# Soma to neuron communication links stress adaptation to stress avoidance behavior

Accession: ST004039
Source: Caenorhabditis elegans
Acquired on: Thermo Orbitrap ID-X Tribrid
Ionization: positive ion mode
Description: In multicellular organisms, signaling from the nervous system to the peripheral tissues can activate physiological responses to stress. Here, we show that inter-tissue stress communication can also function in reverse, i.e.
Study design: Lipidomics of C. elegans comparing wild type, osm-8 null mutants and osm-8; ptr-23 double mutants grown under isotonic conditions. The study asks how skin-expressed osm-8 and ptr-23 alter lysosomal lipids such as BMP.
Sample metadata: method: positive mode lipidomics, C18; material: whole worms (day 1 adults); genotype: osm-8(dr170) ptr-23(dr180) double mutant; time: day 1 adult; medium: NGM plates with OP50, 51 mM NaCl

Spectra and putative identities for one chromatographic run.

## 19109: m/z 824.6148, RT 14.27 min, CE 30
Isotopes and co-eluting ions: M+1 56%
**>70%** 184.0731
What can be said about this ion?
Ion C47H87NO8P+, likely [M+H]+ of C47H86NO8P; structure open. Likely class: Glycerophospholipids.
Annotated peaks: 184.0731: C5H15NO4P+

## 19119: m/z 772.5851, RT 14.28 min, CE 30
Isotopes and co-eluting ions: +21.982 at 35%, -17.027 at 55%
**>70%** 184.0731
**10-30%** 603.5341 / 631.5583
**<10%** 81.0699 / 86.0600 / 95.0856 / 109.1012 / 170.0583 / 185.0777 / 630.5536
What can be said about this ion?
Composition C43H83NO8P+; not identified further. Likely class: Glycerophospholipids.
Annotated peaks: 603.5341: C39H71O4+; 184.0731: C5H15NO4P+; 170.0583: C4H13NO4P+; 109.1012: C8H13+; 95.0856: C7H11+; 86.0600: C4H8NO+; 81.0699: C6H9+

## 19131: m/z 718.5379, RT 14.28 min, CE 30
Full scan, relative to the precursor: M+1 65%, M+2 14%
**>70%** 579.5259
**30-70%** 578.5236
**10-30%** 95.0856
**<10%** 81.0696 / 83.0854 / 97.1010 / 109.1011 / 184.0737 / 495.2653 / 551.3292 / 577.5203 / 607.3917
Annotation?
Composition C39H77NO8P+; not identified further. Likely class: Glycerophospholipids.
Annotated peaks: 184.0737: C5H15NO4P+; 109.1011: C8H13+; 97.1010: C7H13+; 95.0856: C7H11+; 83.0854: C6H11+; 81.0696: C6H9+

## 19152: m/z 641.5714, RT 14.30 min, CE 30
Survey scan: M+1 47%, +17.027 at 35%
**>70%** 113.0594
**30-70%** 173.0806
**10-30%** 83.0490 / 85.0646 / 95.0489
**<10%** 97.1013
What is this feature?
Ion formula probably C39H77O6+.
Annotated peaks: 173.0806: C8H13O4+; 113.0594: C6H9O2+; 97.1013: C7H13+; 95.0489: C6H7O+; 85.0646: C5H9O+; 83.0490: C5H7O+

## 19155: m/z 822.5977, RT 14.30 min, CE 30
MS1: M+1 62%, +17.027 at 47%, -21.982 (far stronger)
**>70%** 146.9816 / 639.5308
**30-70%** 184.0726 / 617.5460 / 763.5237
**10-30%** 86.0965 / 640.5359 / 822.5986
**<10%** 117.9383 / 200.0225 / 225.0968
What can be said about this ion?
Ion formula probably C45H86NNaO8P+.
Annotated peaks: 822.5986: C45H86NNaO8P+ precursor; 763.5237: C42H77NaO8P+ (C3H9N lost); 617.5460: C38H74NaO4+; 146.9816: C2H5NaO4P+; 86.0965: C5H12N+

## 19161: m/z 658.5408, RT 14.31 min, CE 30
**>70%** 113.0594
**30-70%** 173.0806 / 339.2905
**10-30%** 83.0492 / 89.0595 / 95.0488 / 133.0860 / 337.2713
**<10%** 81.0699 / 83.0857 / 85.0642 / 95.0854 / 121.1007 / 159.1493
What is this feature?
Composition C41H72NO5+; not identified further. Likely class: Glycerolipids.
Annotated peaks: 339.2905: C24H37N+•; 173.0806: C8H13O4+; 121.1007: C9H13+; 113.0594: C6H9O2+; 95.0854: C7H11+; 95.0488: C6H7O+; 85.0642: C5H9O+; 83.0857: C6H11+; 83.0492: C5H7O+; 81.0699: C6H9+

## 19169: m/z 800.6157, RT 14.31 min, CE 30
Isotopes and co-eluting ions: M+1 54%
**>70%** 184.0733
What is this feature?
Ion C45H87NO8P+, likely [M+H]+ of C45H86NO8P; structure open. Likely class: Glycerophospholipids.
Annotated peaks: 184.0733: C5H15NO4P+

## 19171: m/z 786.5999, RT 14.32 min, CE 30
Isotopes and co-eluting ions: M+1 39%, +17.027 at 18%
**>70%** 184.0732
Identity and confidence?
Fragments are those of a phosphatidylcholine. Mass fits PC 36:2, C44H84NO8P, as [M+H]+.
Annotated peaks: 184.0732: C5H15NO4P+

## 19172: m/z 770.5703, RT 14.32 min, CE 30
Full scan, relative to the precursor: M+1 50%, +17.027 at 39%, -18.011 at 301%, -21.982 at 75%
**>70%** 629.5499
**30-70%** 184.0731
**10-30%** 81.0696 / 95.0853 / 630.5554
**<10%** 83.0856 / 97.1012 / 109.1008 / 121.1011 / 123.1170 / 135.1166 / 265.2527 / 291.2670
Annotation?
Composition C43H81NO8P+; not identified further. Likely class: Glycerophospholipids.
Annotated peaks: 629.5499: C41H73O4+; 291.2670: C20H35O+; 265.2527: C18H33O+; 184.0731: C5H15NO4P+; 135.1166: C10H15+; 123.1170: C9H15+; 121.1011: C9H13+; 109.1008: C8H13+; 97.1012: C7H13+; 95.0853: C7H11+; 83.0856: C6H11+; 81.0696: C6H9+

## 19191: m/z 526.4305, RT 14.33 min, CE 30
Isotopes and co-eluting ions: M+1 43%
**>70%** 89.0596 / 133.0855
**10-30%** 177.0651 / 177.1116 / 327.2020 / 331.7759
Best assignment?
Ion C27H60NO8+, likely [M+NH4]+ of C27H56O8; structure open. Likely class: Organooxygen compounds.
Structure candidates for C27H56O8 [M+NH4]+, most likely first: CCCCCCCCCCCCCOCCOCCOCCOCCOCCOCCOCCO: 19%; CCCCCCCCCCCC(C)OCCOCCOCCOCCOCCOCCOCCO (in silico): 10%; something else: 71%

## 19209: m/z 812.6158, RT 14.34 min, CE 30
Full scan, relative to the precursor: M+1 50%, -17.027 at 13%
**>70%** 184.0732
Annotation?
Ion C46H87NO8P+, likely [M+H]+ of C46H86NO8P; structure open. Likely class: Glycerophospholipids.
Annotated peaks: 184.0732: C5H15NO4P+

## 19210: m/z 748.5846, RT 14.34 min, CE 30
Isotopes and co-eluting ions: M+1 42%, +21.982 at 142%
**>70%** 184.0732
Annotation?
Ion C41H83NO8P+, likely [M+H]+ of C41H82NO8P; structure open. Likely class: Glycerophospholipids.
Annotated peaks: 184.0732: C5H15NO4P+

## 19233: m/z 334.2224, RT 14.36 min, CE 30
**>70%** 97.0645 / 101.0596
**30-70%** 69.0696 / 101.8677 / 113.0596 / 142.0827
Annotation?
Composition C16H32NO6+; not identified further.
Annotated peaks: 113.0596: C6H9O2+; 101.0596: C5H9O2+; 97.0645: C6H9O+; 69.0696: C5H9+

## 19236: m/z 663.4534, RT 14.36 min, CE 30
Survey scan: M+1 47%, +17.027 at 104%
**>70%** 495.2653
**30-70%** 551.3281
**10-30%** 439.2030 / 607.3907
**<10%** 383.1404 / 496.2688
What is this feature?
[M+H]+, C42H63O4P, c1c(C(C)(C)C)ccc(OP(=O)(Oc2ccc(C(C)(C)C)cc2C(C)(C)C)Oc2ccc(C(C)(C)C)cc2C(C)(C)C)c1C(C)(C)C, Tris(2,4-di-tert-butylphenyl)phosphate [level 2].
Annotated peaks: 607.3907: C38H56O4P+ (C4H8 lost); 551.3281: C34H48O4P+; 495.2653: C30H40O4P+; 439.2030: C26H32O4P+; 383.1404: C22H24O4P+

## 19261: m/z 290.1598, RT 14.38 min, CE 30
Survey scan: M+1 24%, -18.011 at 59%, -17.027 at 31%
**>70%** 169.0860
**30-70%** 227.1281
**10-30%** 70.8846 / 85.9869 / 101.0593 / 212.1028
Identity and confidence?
Composition C13H24NO6+; not identified further.
Annotated peaks: 227.1281: C12H19O4+ (CH5NO2 lost); 169.0860: C9H13O3+; 101.0593: C5H9O2+

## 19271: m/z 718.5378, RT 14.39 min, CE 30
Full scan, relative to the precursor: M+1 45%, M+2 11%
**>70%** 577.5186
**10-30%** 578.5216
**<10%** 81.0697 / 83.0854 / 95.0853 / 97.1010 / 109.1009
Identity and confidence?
[M+H]+ of PE 34:1, C39H76NO8P (rule-based lipid annotation).
Annotated peaks: 577.5186: C37H69O4+; 109.1009: C8H13+; 97.1010: C7H13+; 95.0853: C7H11+; 83.0854: C6H11+; 81.0697: C6H9+

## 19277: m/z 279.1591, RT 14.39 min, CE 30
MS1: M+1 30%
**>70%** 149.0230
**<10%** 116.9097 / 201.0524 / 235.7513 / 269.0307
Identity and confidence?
Composition C16H23O4+; not identified further.
Structure candidates for C16H22O4 [M+H]+, most likely first: Dibutyl phthalate, CCCCOC(=O)c1ccccc1C(=O)OCCCC: 26%; Octyl hydrogen phthalate, CCCCCCCCOC(=O)c1ccccc1C(=O)O: 5%; Diisobutyl phthalate, CC(C)COC(=O)c1ccccc1C(=O)OCC(C)C: 5%; something else: 64%
Annotated peaks: 149.0230: C8H5O3+

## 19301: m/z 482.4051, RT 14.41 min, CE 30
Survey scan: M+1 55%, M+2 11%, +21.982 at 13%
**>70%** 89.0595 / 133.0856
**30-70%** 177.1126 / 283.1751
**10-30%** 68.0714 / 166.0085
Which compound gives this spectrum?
Ion C25H56NO7+, likely [M+NH4]+ of C25H52O7; structure open.
Structure candidates for C25H52O7 [M+NH4]+, most likely first: CCCCCCCCCCCCCOCCOCCOCCOCCOCCOCCO: 28%; CCCCCCCCCCCC(C)OCCOCCOCCOCCOCCOCCO (in silico): 6%; something else: 66%
Annotated peaks: 283.1751: C12H27O7+

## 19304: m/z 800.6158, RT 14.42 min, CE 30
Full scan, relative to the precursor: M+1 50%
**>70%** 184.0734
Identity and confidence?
Ion C45H87NO8P+, likely [M+H]+ of C45H86NO8P; structure open. Likely class: Glycerophospholipids.
Annotated peaks: 184.0734: C5H15NO4P+

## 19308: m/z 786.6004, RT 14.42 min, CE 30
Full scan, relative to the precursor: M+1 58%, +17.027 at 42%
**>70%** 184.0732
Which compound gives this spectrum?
Composition C44H85NO8P+; not identified further. Likely class: Glycerophospholipids.
Annotated peaks: 184.0732: C5H15NO4P+
